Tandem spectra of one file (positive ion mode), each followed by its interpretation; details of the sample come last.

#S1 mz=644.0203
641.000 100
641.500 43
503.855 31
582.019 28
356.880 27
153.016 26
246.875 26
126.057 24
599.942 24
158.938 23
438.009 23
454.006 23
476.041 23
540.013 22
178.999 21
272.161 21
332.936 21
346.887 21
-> Unassigned. tR 111 s.

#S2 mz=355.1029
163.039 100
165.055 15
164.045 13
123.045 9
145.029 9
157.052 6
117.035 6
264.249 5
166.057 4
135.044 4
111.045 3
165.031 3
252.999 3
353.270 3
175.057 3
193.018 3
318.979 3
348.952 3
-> Diagnostic: 163.039 caffeoyl acylium. Level 3: C16H18O9 | [M+H]+ | Chlorogenic Acid or isomer | O=C(C=Cc1ccc(O)c(O)c1)OC1CC(O)(C(=O)O)CC(O)C1O Alternative with the same formula: Cryptochlorogenic acid (O=C(C=Cc1ccc(O)c(O)c1)OC1C(O)CC(O)(C(=O)O)CC1O). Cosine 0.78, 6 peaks. tR 112 s.

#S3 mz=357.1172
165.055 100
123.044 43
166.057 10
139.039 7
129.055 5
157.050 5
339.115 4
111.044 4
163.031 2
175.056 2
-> C16H21O9+; most likely C16H20O9 as [M+H]+. No structure assigned. tR 107 s.
Structure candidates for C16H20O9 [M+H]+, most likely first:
  O=C(CCc1ccc(O)c(O)c1)OC1CC(O)(C(=O)O)CC(O)C1O 14%
  none of these 86%

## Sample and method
Organism or sample type: Homo sapiens
MS platform: impact
Material: feces
Method: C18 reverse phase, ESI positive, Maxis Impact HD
Clinical group: healthy
Time: day 24
Extract: ethanol-water (9:1)
Project: Malawi Legume Study
